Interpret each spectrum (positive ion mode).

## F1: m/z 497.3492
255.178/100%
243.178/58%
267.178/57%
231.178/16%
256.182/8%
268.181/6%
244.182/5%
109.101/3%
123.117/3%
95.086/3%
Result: Unknown. Retention time: 230 s.

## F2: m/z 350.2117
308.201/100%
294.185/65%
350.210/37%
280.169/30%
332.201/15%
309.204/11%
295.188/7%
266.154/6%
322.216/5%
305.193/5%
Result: The ion is C23H28NO2+. Estimated probability 0.99. Retention time: 258 s.
Fragment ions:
- 266.154: C18H20NO+ loss of C5H8O
- 280.169: C19H22NO+ loss of C4H6O
- 294.185: C20H24NO+ loss of C3H4O
- 308.201: C21H26NO+ loss of C2H2O
- 322.216: C22H28NO+ loss of CO
- 332.201: C23H26NO+ loss of H2O
- 350.210: C23H28NO2+ (precursor)

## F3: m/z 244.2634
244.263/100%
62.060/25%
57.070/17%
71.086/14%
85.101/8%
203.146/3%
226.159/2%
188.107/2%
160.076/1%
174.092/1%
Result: Ion C15H34NO+, likely [M+H]+ of C15H33NO; structure open. Estimated probability 0.98. Retention time: 215 s.
Candidates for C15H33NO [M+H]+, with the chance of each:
- 2-(tridecan-2-ylamino)ethanol, CCCCCCCCCCCC(C)NCCO, p=0.16
- other, p=0.84
Fragment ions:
- 57.070: C4H9+
- 62.060: C2H8NO+
- 71.086: C5H11+
- 85.101: C6H13+
- 244.263: C15H34NO+ (precursor)

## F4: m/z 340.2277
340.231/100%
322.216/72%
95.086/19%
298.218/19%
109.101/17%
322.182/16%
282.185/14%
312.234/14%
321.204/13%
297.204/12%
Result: Unassigned. Retention time: 243 s.

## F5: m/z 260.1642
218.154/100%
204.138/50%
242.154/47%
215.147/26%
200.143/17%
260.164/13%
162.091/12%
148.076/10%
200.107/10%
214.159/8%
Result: The ion is C16H22NO2+. Estimated probability 1.00. Retention time: 196 s.
Fragment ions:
- 148.076: C9H10NO+
- 162.091: C10H12NO+ loss of C6H10O
- 200.107: C13H14NO+ loss of C3H8O
- 200.143: C14H18N+ loss of C2H4O2
- 204.138: C13H18NO+ loss of C3H4O
- 214.159: C15H20N+ loss of CH2O2
- 218.154: C14H20NO+ loss of C2H2O
- 242.154: C16H20NO+ loss of H2O
- 260.164: C16H22NO2+ (precursor)

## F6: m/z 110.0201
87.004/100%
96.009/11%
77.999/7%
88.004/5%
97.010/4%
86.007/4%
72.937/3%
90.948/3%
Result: No annotation. Retention time: 239 s.

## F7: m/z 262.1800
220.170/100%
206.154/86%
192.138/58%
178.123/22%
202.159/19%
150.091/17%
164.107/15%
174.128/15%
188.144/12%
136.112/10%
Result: The ion is C16H24NO2+. Estimated probability 0.99. Retention time: 199 s.
Fragment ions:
- 136.112: C9H14N+
- 150.091: C9H12NO+
- 164.107: C10H14NO+ loss of C6H10O
- 174.128: C12H16N+ loss of C4H8O2
- 178.123: C11H16NO+ loss of C5H8O
- 188.144: C13H18N+ loss of C3H6O2
- 192.138: C12H18NO+ loss of C4H6O
- 202.159: C14H20N+ loss of C2H4O2
- 206.154: C13H20NO+ loss of C3H4O
- 220.170: C14H22NO+ loss of C2H2O

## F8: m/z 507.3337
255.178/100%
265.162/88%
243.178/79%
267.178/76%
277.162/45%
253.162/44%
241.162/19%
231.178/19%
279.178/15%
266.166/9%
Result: Not annotated. Retention time: 229 s.

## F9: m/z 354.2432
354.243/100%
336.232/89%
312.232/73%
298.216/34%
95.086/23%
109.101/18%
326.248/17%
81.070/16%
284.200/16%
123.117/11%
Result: The ion is C23H32NO2+. Estimated probability 1.00. Retention time: 268 s.
Fragment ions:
- 81.070: C6H9+
- 95.086: C7H11+
- 109.101: C8H13+
- 123.117: C9H15+
- 284.200: C19H26NO+ loss of C4H6O
- 298.216: C20H28NO+ loss of C3H4O
- 312.232: C21H30NO+ loss of C2H2O
- 326.248: C22H32NO+ loss of CO
- 336.232: C23H30NO+ loss of H2O
- 354.243: C23H32NO2+ (precursor)

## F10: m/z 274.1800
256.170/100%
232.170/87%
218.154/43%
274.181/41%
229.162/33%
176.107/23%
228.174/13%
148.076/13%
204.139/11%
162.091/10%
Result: The ion is C17H24NO2+. Estimated probability 0.99. Retention time: 203 s.
Fragment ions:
- 148.076: C9H10NO+
- 162.091: C10H12NO+
- 176.107: C11H14NO+ loss of C6H10O
- 204.139: C13H18NO+ loss of C4H6O
- 218.154: C14H20NO+ loss of C3H4O
- 228.174: C16H22N+ loss of CH2O2
- 232.170: C15H22NO+ loss of C2H2O
- 256.170: C17H22NO+ loss of H2O
- 274.181: C17H24NO2+ (precursor)

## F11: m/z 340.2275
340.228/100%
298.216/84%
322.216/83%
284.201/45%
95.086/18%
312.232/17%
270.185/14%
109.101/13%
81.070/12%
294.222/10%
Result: The ion is C22H30NO2+. Estimated probability 0.99. Retention time: 254 s.
Fragment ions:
- 81.070: C6H9+
- 95.086: C7H11+
- 109.101: C8H13+
- 270.185: C18H24NO+ loss of C4H6O
- 284.201: C19H26NO+ loss of C3H4O
- 294.222: C21H28N+ loss of CH2O2
- 298.216: C20H28NO+ loss of C2H2O
- 312.232: C21H30NO+ loss of CO
- 322.216: C22H28NO+ loss of H2O
- 340.228: C22H30NO2+ (precursor)

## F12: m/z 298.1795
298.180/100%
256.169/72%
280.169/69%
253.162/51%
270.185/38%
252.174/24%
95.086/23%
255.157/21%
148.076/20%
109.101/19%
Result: The ion is C19H24NO2+. Estimated probability 1.00. Retention time: 212 s.
Fragment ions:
- 95.086: C7H11+
- 109.101: C8H13+
- 148.076: C9H10NO+
- 252.174: C18H22N+ loss of CH2O2
- 256.169: C17H22NO+ loss of C2H2O
- 270.185: C18H24NO+ loss of CO
- 280.169: C19H22NO+ loss of H2O
- 298.180: C19H24NO2+ (precursor)

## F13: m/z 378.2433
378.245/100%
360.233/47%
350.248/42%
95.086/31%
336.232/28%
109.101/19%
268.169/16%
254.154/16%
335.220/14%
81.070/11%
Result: Best ion formula, uncertain: C25H32NO2+. Estimated probability 0.82. Retention time: 267 s.
Fragment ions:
- 81.070: C6H9+
- 95.086: C7H11+
- 109.101: C8H13+
- 254.154: C17H20NO+
- 268.169: C18H22NO+
- 336.232: C23H30NO+ loss of C2H2O
- 350.248: C24H32NO+ loss of CO
- 360.233: C25H30NO+ loss of H2O
- 378.245: C25H32NO2+ (precursor)

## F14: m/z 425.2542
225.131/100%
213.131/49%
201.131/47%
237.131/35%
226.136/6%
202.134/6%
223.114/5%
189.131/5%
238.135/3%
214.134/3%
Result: Not annotated. Retention time: 183 s.

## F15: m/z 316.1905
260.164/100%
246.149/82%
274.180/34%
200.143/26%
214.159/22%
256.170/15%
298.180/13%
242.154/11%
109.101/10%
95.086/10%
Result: Ion C19H26NO3+, likely [M+H]+ of C19H25NO3; structure open. Estimated probability 0.86. Retention time: 208 s.
Fragment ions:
- 95.086: C7H11+
- 109.101: C8H13+
- 200.143: C14H18N+
- 214.159: C15H20N+
- 242.154: C16H20NO+ loss of C3H6O2
- 246.149: C15H20NO2+ loss of C4H6O
- 256.170: C17H22NO+ loss of C2H4O2
- 260.164: C16H22NO2+ loss of C3H4O
- 274.180: C17H24NO2+ loss of C2H2O
- 298.180: C19H24NO2+ loss of H2O

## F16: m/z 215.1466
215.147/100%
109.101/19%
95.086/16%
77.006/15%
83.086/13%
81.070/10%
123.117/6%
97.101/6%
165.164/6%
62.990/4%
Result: Ion C12H23OS+, likely [M+H]+ of C12H22OS; structure open. Estimated probability 0.91. Retention time: 209 s.
Fragment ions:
- 62.990: CH3OS+
- 77.006: C2H5OS+
- 81.070: C6H9+
- 83.086: C6H11+
- 95.086: C7H11+
- 97.101: C7H13+
- 109.101: C8H13+
- 123.117: C9H15+ loss of C3H8OS
- 165.164: C12H21+ loss of H2OS
- 215.147: C12H23OS+ (precursor)

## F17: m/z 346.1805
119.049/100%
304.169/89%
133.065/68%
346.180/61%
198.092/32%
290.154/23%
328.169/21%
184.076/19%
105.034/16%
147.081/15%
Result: The ion is C23H24NO2+. Estimated probability 0.99. Retention time: 241 s.
Fragment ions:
- 105.034: C7H5O+
- 119.049: C8H7O+
- 133.065: C9H9O+
- 147.081: C10H11O+
- 184.076: C12H10NO+
- 198.092: C13H12NO+
- 290.154: C20H20NO+ loss of C3H4O
- 304.169: C21H22NO+ loss of C2H2O
- 328.169: C23H22NO+ loss of H2O
- 346.180: C23H24NO2+ (precursor)

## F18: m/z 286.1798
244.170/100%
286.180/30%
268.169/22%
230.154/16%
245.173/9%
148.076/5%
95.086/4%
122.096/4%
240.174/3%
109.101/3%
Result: The ion is C18H24NO2+. Estimated probability 0.99. Retention time: 207 s.
Fragment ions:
- 148.076: C9H10NO+
- 230.154: C15H20NO+ loss of C3H4O
- 244.170: C16H22NO+ loss of C2H2O
- 268.169: C18H22NO+ loss of H2O
- 286.180: C18H24NO2+ (precursor)

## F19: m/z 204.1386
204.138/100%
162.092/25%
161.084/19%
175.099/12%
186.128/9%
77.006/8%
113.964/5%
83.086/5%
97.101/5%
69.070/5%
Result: The ion is C13H18NO+. Estimated probability 1.00. Retention time: 258 s.
Fragment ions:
- 69.070: C5H9+
- 83.086: C6H11+
- 97.101: C7H13+
- 161.084: C10H11NO+•
- 162.092: C10H12NO+ loss of C3H6
- 175.099: C11H13NO+•
- 186.128: C13H16N+ loss of H2O
- 204.138: C13H18NO+ (precursor)

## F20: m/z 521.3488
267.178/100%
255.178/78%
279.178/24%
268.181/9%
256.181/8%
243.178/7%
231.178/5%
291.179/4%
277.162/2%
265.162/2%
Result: No annotation. Retention time: 232 s.

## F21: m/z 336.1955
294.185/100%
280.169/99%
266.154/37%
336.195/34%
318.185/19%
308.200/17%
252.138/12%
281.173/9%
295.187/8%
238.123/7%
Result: Best ion formula, uncertain: C22H26NO2+. Estimated probability 0.82. Retention time: 249 s.
Fragment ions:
- 238.123: C16H16NO+ loss of C6H10O
- 252.138: C17H18NO+ loss of C5H8O
- 266.154: C18H20NO+ loss of C4H6O
- 280.169: C19H22NO+ loss of C3H4O
- 294.185: C20H24NO+ loss of C2H2O
- 308.200: C21H26NO+ loss of CO
- 318.185: C22H24NO+ loss of H2O
- 336.195: C22H26NO2+ (precursor)

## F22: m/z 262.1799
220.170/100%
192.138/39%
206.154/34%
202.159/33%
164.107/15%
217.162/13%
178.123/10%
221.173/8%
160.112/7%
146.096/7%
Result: The ion is C16H24NO2+. Estimated probability 0.99. Retention time: 210 s.
Fragment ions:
- 146.096: C10H12N+
- 160.112: C11H14N+
- 164.107: C10H14NO+ loss of C6H10O
- 178.123: C11H16NO+ loss of C5H8O
- 192.138: C12H18NO+ loss of C4H6O
- 202.159: C14H20N+ loss of C2H4O2
- 206.154: C13H20NO+ loss of C3H4O
- 220.170: C14H22NO+ loss of C2H2O

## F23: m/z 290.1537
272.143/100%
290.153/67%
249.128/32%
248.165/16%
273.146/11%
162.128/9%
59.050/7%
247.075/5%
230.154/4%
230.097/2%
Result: Level 4: C20H19NO | [M+H]+. Retention time: 197 s.
Fragment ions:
- 59.050: C3H7O+
- 249.128: C18H17O+ loss of C2H3N
- 272.143: C20H18N+ loss of H2O
- 290.153: C20H20NO+ (precursor)

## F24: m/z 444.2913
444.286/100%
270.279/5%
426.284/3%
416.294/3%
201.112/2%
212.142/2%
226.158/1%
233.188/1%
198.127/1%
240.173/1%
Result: Unknown. Retention time: 245 s.

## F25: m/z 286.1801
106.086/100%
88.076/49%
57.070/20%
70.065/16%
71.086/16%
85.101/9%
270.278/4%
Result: Best ion formula, uncertain: C18H24NO2+. Estimated probability 0.81. Retention time: 218 s.
Fragment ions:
- 57.070: C4H9+
- 70.065: C4H8N+
- 71.086: C5H11+
- 85.101: C6H13+
- 88.076: C4H10NO+
- 106.086: C4H12NO2+

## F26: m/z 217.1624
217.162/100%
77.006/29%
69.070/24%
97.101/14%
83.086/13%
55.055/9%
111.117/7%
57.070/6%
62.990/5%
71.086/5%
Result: Ion C12H25OS+, likely [M+H]+ of C12H24OS; structure open. Estimated probability 0.94. Retention time: 230 s.
Candidates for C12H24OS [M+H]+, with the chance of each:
- CCCCCCCCCCCC=S=O (in silico), p=0.10
- other, p=0.90
Fragment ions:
- 55.055: C4H7+
- 57.070: C4H9+
- 62.990: CH3OS+
- 69.070: C5H9+
- 71.086: C5H11+
- 77.006: C2H5OS+
- 83.086: C6H11+
- 97.101: C7H13+
- 111.117: C8H15+
- 217.162: C12H25OS+ (precursor)

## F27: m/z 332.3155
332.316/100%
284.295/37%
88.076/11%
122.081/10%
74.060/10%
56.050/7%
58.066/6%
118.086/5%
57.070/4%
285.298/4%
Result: The ion is C19H42NO3+. Estimated probability 0.97. Retention time: 252 s.
Fragment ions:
- 56.050: C3H6N+
- 57.070: C4H9+
- 58.066: C3H8N+
- 74.060: C3H8NO+
- 88.076: C4H10NO+
- 118.086: C5H12NO2+
- 122.081: C4H12NO3+
- 284.295: C18H38NO+ loss of CH4O2
- 332.316: C19H42NO3+ (precursor)

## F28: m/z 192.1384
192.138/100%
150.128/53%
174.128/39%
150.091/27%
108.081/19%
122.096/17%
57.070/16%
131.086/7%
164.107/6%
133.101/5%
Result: The ion is C12H18NO+. Estimated probability 0.99. Retention time: 202 s.
Fragment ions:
- 57.070: C4H9+
- 108.081: C7H10N+ loss of C5H8O
- 122.096: C8H12N+ loss of C4H6O
- 131.086: C10H11+ loss of C2H7NO
- 133.101: C10H13+ loss of C2H5NO
- 150.091: C9H12NO+ loss of C3H6
- 150.128: C10H16N+ loss of C2H2O
- 164.107: C10H14NO+ loss of C2H4
- 174.128: C12H16N+ loss of H2O
- 192.138: C12H18NO+ (precursor)

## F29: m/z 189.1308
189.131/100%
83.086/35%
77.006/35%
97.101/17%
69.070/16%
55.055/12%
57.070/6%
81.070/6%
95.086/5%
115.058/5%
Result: Ion C10H21OS+, likely [M+H]+ of C10H20OS; structure open. Estimated probability 0.91. Retention time: 189 s.
Fragment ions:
- 55.055: C4H7+
- 57.070: C4H9+
- 69.070: C5H9+
- 77.006: C2H5OS+
- 81.070: C6H9+
- 83.086: C6H11+
- 95.086: C7H11+ loss of C3H10OS
- 97.101: C7H13+ loss of C3H8OS
- 115.058: C6H11S+ loss of C4H10O
- 189.131: C10H21OS+ (precursor)

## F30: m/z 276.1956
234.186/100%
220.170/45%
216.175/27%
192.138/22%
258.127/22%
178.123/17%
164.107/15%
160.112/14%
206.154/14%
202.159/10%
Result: The ion is C17H26NO2+. Estimated probability 0.99. Retention time: 224 s.
Fragment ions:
- 160.112: C11H14N+
- 164.107: C10H14NO+
- 178.123: C11H16NO+ loss of C6H10O
- 192.138: C12H18NO+ loss of C5H8O
- 202.159: C14H20N+ loss of C3H6O2
- 206.154: C13H20NO+ loss of C4H6O
- 216.175: C15H22N+ loss of C2H4O2
- 220.170: C14H22NO+ loss of C3H4O
- 234.186: C15H24NO+ loss of C2H2O

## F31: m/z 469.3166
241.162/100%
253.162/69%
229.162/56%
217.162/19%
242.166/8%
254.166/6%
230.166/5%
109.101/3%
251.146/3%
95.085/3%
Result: Not annotated. Retention time: 212 s.

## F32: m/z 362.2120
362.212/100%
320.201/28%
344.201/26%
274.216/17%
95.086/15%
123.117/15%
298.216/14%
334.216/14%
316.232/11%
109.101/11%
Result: Best ion formula, uncertain: C24H28NO2+. Estimated probability 0.51. Retention time: 249 s.
Fragment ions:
- 95.086: C7H11+
- 109.101: C8H13+
- 123.117: C9H15+
- 320.201: C22H26NO+ loss of C2H2O
- 334.216: C23H28NO+ loss of CO
- 344.201: C24H26NO+ loss of H2O
- 362.212: C24H28NO2+ (precursor)

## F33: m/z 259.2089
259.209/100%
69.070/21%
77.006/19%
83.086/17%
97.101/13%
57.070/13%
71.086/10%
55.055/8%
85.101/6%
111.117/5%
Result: Best ion formula, uncertain: C15H31OS+. Estimated probability 0.59. Retention time: 274 s.
Candidates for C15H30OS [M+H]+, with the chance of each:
- 1-sulfinylpentadecane, CCCCCCCCCCCCCCC=S=O, p=0.10
- other, p=0.90
Fragment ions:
- 55.055: C4H7+
- 57.070: C4H9+
- 69.070: C5H9+
- 71.086: C5H11+
- 77.006: C2H5OS+
- 83.086: C6H11+
- 85.101: C6H13+
- 97.101: C7H13+
- 111.117: C8H15+
- 259.209: C15H31OS+ (precursor)

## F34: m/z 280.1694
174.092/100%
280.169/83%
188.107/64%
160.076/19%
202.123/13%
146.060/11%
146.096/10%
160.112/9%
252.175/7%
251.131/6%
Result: The ion is C19H22NO+. Estimated probability 1.00. Retention time: 267 s.
Fragment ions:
- 146.060: C9H8NO+
- 146.096: C10H12N+
- 160.076: C10H10NO+
- 160.112: C11H14N+
- 174.092: C11H12NO+
- 188.107: C12H14NO+ loss of C7H8
- 202.123: C13H16NO+ loss of C6H6
- 252.175: C18H22N+ loss of CO
- 280.169: C19H22NO+ (precursor)

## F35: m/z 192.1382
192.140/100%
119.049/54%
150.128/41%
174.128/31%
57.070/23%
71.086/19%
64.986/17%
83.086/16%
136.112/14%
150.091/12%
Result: The ion is C12H18NO+. Estimated probability 1.00. Retention time: 192 s.
Fragment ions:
- 57.070: C4H9+
- 71.086: C5H11+
- 83.086: C6H11+
- 119.049: C8H7O+ loss of C4H11N
- 136.112: C9H14N+ loss of C3H4O
- 150.091: C9H12NO+ loss of C3H6
- 150.128: C10H16N+ loss of C2H2O
- 174.128: C12H16N+ loss of H2O
- 192.140: C12H18NO+ (precursor)

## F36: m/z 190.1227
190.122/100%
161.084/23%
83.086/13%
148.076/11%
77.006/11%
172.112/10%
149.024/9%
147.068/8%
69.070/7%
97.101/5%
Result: The ion is C12H16NO+. Estimated probability 1.00. Retention time: 254 s.
Fragment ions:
- 69.070: C5H9+
- 83.086: C6H11+
- 97.101: C7H13+ loss of C5H3NO
- 147.068: C9H9NO+•
- 148.076: C9H10NO+ loss of C3H6
- 161.084: C10H11NO+•
- 172.112: C12H14N+ loss of H2O
- 190.122: C12H16NO+ (precursor)

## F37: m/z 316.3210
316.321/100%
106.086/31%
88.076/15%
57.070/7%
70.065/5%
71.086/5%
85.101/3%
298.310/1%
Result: The ion is C19H42NO2+. Estimated probability 1.00. Retention time: 245 s.
Fragment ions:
- 57.070: C4H9+
- 71.086: C5H11+
- 85.101: C6H13+
- 316.321: C19H42NO2+ (precursor)

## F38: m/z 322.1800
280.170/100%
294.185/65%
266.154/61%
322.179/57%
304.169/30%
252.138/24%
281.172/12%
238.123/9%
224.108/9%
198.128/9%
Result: Best ion formula, uncertain: C21H24NO2+. May be an in-source fragment. Estimated probability 0.57. Retention time: 237 s.
Fragment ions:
- 198.128: C14H16N+
- 224.108: C15H14NO+ loss of C6H10O
- 238.123: C16H16NO+ loss of C5H8O
- 252.138: C17H18NO+ loss of C4H6O
- 266.154: C18H20NO+ loss of C3H4O
- 280.170: C19H22NO+ loss of C2H2O
- 294.185: C20H24NO+ loss of CO
- 304.169: C21H22NO+ loss of H2O
- 322.179: C21H24NO2+ (precursor)

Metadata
Source given for the study: environmental samples
MS platform: Q Exactive
Preparation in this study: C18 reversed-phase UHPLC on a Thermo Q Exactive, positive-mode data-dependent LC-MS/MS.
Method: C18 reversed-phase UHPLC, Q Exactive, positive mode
Title: EMP 500 Metabolomics
Tags: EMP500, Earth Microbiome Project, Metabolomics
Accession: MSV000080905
